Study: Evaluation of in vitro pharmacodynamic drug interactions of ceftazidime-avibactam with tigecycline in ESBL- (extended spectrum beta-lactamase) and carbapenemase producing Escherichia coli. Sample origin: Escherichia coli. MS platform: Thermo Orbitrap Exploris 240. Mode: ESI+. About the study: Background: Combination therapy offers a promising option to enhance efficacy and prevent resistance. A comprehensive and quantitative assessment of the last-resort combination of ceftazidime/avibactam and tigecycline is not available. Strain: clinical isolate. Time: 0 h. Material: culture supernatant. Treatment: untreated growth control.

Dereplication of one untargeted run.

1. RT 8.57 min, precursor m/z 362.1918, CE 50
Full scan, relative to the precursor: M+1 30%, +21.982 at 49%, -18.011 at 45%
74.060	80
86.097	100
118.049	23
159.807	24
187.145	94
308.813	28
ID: Ion C15H28N3O7+, likely [M+H]+ of C15H27N3O7; structure open. Class: Polypeptides.
Fragment ions: m/z 74.060 C3H8NO+; m/z 86.097 C5H12N+; m/z 118.049 C4H8NO3+; m/z 187.145 C9H19N2O2+

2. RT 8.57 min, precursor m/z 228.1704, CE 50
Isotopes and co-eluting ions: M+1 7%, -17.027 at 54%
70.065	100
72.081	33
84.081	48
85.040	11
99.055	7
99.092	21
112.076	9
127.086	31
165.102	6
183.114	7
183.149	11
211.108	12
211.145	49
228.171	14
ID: Composition C11H22N3O2+; not identified further.
Chance of each structure for C11H21N3O2 [M+H]+: CC(C)CC1NC(=O)C(CCCN)NC1=O (in silico) (7%); 3-(4-aminobutyl)-6-propan-2-ylpiperazine-2,5-dione, CC(C)C1NC(=O)C(CCCCN)NC1=O (in silico) (4%); not listed (89%)
Fragment ions: m/z 70.065 C4H8N+; m/z 72.081 C4H10N+; m/z 84.081 C5H10N+; m/z 85.040 C3H5N2O+; m/z 99.055 C4H7N2O+; m/z 99.092 C5H11N2+; m/z 112.076 C6H10NO+; m/z 127.086 C6H11N2O+; m/z 165.102 C9H13N2O+ loss of C2H9NO; m/z 183.114 C9H15N2O2+ loss of C2H7N; m/z 183.149 C10H19N2O+ loss of CH3NO; m/z 211.145 C11H19N2O2+ loss of NH3; m/z 228.171 C11H22N3O2+ (precursor)

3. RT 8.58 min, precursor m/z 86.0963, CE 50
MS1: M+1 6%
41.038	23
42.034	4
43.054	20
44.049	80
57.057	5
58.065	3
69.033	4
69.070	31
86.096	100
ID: Composition C5H12N+; not identified further. Possibly formed in the source.
Fragment ions: m/z 41.038 C3H5+ loss of C2H7N; m/z 42.034 C2H4N+ loss of C3H8; m/z 43.054 C3H7+ loss of C2H5N; m/z 44.049 C2H6N+ loss of C3H6; m/z 69.070 C5H9+ loss of NH3; m/z 86.096 C5H12N+ (precursor)

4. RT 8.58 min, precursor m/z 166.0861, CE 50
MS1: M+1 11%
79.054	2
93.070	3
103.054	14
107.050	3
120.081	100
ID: Level 2: Phenylalanine | C9H11NO2 | [M+H]+ | NC(Cc1ccccc1)C(=O)O.
Fragment ions: m/z 79.054 C6H7+ loss of C3H5NO2; m/z 93.070 C7H9+ loss of C2H3NO2; m/z 103.054 C8H7+ loss of CH5NO2; m/z 107.050 C7H7O+ loss of C2H5NO; m/z 120.081 C8H10N+ loss of CH2O2

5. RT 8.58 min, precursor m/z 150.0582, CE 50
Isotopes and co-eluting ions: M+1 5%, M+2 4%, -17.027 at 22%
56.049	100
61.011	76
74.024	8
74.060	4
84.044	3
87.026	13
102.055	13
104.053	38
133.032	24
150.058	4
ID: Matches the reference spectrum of Methionine. Formula C5H11NO2S, ion [M+H]+, structure CSCCC(N)C(=O)O.
Fragment ions: m/z 56.049 C3H6N+ loss of C2H6O2S; m/z 61.011 C2H5S+ loss of C3H7NO2; m/z 74.024 C2H4NO2+ loss of C3H8S; m/z 74.060 C3H8NO+ loss of C2H4OS; m/z 84.044 C4H6NO+ loss of CH6OS; m/z 87.026 C4H7S+ loss of CH5NO2; m/z 102.055 C4H8NO2+ loss of CH4S; m/z 104.053 C4H10NS+ loss of CH2O2; m/z 133.032 C5H9O2S+ loss of NH3; m/z 150.058 C5H12NO2S+ (precursor)
